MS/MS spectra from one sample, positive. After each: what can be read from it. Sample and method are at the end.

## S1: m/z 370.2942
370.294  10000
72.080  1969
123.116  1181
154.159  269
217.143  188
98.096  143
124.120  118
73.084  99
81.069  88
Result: Tentative: Methyl 1,2,2,6,6-pentamethyl-4-piperidinyl sebacate (C21H39NO4, [M+H]+), COC(=O)CCCCCCCCC(=O)OC1CC(C)(C)N(C)C(C)(C)C1, or a close isomer. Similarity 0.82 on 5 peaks. It comes off at 6.7 min.
Assigned peaks: 72.080 = C4H10N+; 81.069 = C6H9+; 98.096 = C6H12N+; 123.116 = C9H15+; 154.159 = C10H20N+; 370.294 = C21H40NO4+ precursor

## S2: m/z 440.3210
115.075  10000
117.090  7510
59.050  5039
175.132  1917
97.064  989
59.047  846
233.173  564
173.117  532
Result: Likely formula C21H42O8 ([M+NH4]+, ion C21H46NO8+). It comes off at 6.7 min.
Chance of each structure for C21H42O8 [M+NH4]+: 13% CC(O)COC(C)COC(C)COC(C)COC(C)COC(C)COCC1CO1 (in silico); 87% none of these
Assigned peaks: 59.050 = C3H7O+; 97.064 = C6H9O+; 115.075 = C6H11O2+; 117.090 = C6H13O2+; 173.117 = C9H17O3+; 175.132 = C9H19O3+; 233.173 = C12H25O4+

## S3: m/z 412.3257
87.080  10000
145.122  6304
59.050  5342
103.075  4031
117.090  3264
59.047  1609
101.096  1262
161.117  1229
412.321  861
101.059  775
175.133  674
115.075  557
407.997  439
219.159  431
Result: Likely formula C20H42O7 ([M+NH4]+, ion C20H46NO7+). It comes off at 7.9 min.
Chance of each structure for C20H42O7 [M+NH4]+: 41% CCOCC(C)OCC(C)OCC(C)OCC(C)OCC(C)OCC(C)O; 25% CCOC(C)COC(C)COC(C)COC(C)COC(C)COC(C)CO; 34% none of these
Assigned peaks: 59.050 = C3H7O+; 87.080 = C5H11O+; 101.059 = C5H9O2+; 101.096 = C6H13O+; 103.075 = C5H11O2+; 115.075 = C6H11O2+; 117.090 = C6H13O2+; 145.122 = C8H17O2+; 161.117 = C8H17O3+; 175.133 = C9H19O3+; 219.159 = C11H23O4+; 412.321 = C20H46NO7+ precursor

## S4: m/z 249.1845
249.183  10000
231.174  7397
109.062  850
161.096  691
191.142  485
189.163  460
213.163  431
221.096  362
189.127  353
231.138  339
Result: Likely formula C16H24O2 ([M+H]+, ion C16H25O2+). It comes off at 8.0 min.
Chance of each structure for C16H24O2 [M+H]+: 13% CC1=C2CC3CC(CO)C(C)C2(CC1=O)C3(C)C; 8% CCCC1CCC2=C(CCC3(C)C2=CCC3O)O1; 4% CC1(C)CCCC2(C)C1=CC(=O)C1(C)OCCC21; 75% none of these
Assigned peaks: 161.096 = C11H13O+ (C5H12O lost); 189.127 = C13H17O+ (C3H8O lost); 189.163 = C14H21+ (C2H4O2 lost); 191.142 = C13H19O+ (C3H6O lost); 213.163 = C16H21+ (2 H2O lost); 231.174 = C16H23O+ (H2O lost); 249.183 = C16H25O2+ precursor

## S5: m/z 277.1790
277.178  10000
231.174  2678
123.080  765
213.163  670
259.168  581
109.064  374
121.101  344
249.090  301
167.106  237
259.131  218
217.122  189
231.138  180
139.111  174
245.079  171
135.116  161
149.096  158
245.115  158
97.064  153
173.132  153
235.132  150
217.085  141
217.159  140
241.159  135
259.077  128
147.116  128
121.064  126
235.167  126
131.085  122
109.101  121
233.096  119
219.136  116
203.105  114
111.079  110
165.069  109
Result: Likely formula C17H24O3 ([M+H]+, ion C17H25O3+). It comes off at 7.0 min.
Chance of each structure for C17H24O3 [M+H]+: 43% 13-Keto-8(14)-Podocarpen-18-oic acid, CC1(C(=O)O)CCCC2(C)C3CCC(=O)C=C3CCC12; 57% none of these
Assigned peaks: 97.064 = C6H9O+; 109.064 = C7H9O+; 109.101 = C8H13+; 111.079 = C7H11O+; 121.064 = C8H9O+; 121.101 = C9H13+; 123.080 = C8H11O+; 131.085 = C10H11+; 135.116 = C10H15+; 139.111 = C9H15O+; 147.116 = C11H15+; 149.096 = C10H13O+; 167.106 = C10H15O2+; 173.132 = C13H17+; 203.105 = C13H15O2+ (C4H10O lost); 213.163 = C16H21+ (CH2O2 + H2O lost); 217.122 = C14H17O2+ (C3H8O lost); 217.159 = C15H21O+ (C2H4O2 lost); 231.138 = C15H19O2+ (C2H6O lost); 231.174 = C16H23O+ (CH2O2 lost); 235.132 = C14H19O3+ (C3H6 lost); 241.159 = C17H21O+ (2 H2O lost); 259.168 = C17H23O2+ (H2O lost); 277.178 = C17H25O3+ precursor

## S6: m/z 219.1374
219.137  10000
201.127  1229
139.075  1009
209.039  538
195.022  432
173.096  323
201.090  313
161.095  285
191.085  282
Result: Ion formula C14H19O2+; adduct and structure open. It comes off at 7.3 min.
Assigned peaks: 139.075 = C8H11O2+ (C6H8 lost); 161.095 = C11H13O+ (C3H6O lost); 173.096 = C12H13O+ (C2H6O lost); 201.127 = C14H17O+ (H2O lost); 219.137 = C14H19O2+ precursor

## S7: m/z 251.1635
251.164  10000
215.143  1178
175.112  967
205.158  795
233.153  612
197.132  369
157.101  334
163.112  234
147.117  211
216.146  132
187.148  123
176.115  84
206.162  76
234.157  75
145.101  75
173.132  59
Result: Likely formula C15H22O3 ([M+H]+, ion C15H23O3+). It comes off at 7.2 min.
Assigned peaks: 145.101 = C11H13+; 147.117 = C11H15+; 157.101 = C12H13+ (C3H10O3 lost); 163.112 = C11H15O+ (C4H8O2 lost); 173.132 = C13H17+ (C2H6O3 lost); 175.112 = C12H15O+ (C3H8O2 lost); 187.148 = C14H19+ (CH2O2 + H2O lost); 197.132 = C15H17+ (3 H2O lost); 205.158 = C14H21O+ (CH2O2 lost); 215.143 = C15H19O+ (2 H2O lost); 233.153 = C15H21O2+ (H2O lost); 251.164 = C15H23O3+ precursor

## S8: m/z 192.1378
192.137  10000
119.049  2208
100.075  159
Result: Ion formula C12H18NO+; adduct and structure open. Class: Benzene and substituted derivatives. It comes off at 6.9 min.
Assigned peaks: 100.075 = C5H10NO+ (C7H8 lost); 119.049 = C8H7O+ (C4H11N lost); 192.137 = C12H18NO+ precursor

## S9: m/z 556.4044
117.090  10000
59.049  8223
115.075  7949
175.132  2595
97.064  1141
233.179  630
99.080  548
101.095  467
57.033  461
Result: Likely formula C27H54O10 ([M+NH4]+, ion C27H58NO10+). It comes off at 8.0 min.
Chance of each structure for C27H54O10 [M+NH4]+: 11% CC(O)COC(C)COC(C)COC(C)COC(C)COC(C)COC(C)COC(C)COCC1CO1 (in silico); 3% CC(CO)OCC(C)OCC(C)OCC(C)OCC(C)OCC(C)OCC(C)OCC(C)OCC1CO1 (in silico); 86% none of these
Assigned peaks: 57.033 = C3H5O+; 59.049 = C3H7O+; 97.064 = C6H9O+; 99.080 = C6H11O+; 101.095 = C6H13O+; 115.075 = C6H11O2+; 117.090 = C6H13O2+; 175.132 = C9H19O3+

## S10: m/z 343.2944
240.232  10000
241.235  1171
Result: Ion formula C19H39N2O3+; adduct and structure open. It comes off at 7.5 min.
Assigned peaks: 240.232 = C15H30NO+

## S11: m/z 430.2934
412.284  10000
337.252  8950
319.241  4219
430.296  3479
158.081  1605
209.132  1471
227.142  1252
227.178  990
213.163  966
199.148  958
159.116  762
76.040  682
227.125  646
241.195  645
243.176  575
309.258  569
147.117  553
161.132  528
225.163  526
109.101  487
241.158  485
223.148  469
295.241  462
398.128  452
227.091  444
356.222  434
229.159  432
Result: Ion formula C26H40NO4+; adduct and structure open. It comes off at 6.8 min.
Assigned peaks: 76.040 = C2H6NO2+; 109.101 = C8H13+; 147.117 = C11H15+; 158.081 = C7H12NO3+; 159.116 = C12H15+; 161.132 = C12H17+; 199.148 = C15H19+; 209.132 = C16H17+; 213.163 = C16H21+; 223.148 = C17H19+; 225.163 = C17H21+; 227.142 = C16H19O+; 227.178 = C17H23+; 229.159 = C16H21O+; 241.158 = C17H21O+; 241.195 = C18H25+; 295.241 = C22H31+; 319.241 = C24H31+; 337.252 = C24H33O+ (C2H7NO3 lost); 356.222 = C22H30NO3+ (C4H10O lost); 412.284 = C26H38NO3+ (H2O lost); 430.296 = C26H40NO4+ precursor

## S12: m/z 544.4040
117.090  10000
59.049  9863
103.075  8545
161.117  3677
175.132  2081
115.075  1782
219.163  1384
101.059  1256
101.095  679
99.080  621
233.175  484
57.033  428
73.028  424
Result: Likely formula C26H54O10 ([M+NH4]+, ion C26H58NO10+). Class: Organooxygen compounds. It comes off at 7.1 min.
Assigned peaks: 57.033 = C3H5O+; 59.049 = C3H7O+; 73.028 = C3H5O2+; 99.080 = C6H11O+; 101.059 = C5H9O2+; 101.095 = C6H13O+; 103.075 = C5H11O2+; 115.075 = C6H11O2+; 117.090 = C6H13O2+; 161.117 = C8H17O3+; 175.132 = C9H19O3+; 233.175 = C12H25O4+

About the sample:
Source given for the study: environmental samples
Acquired on: LTQ Orbitrap Elite
Site: Border Field
Material: aerosol
Latitude and longitude as deposited: 32.54 N, 117.12 W
Setting: coastal air
Method: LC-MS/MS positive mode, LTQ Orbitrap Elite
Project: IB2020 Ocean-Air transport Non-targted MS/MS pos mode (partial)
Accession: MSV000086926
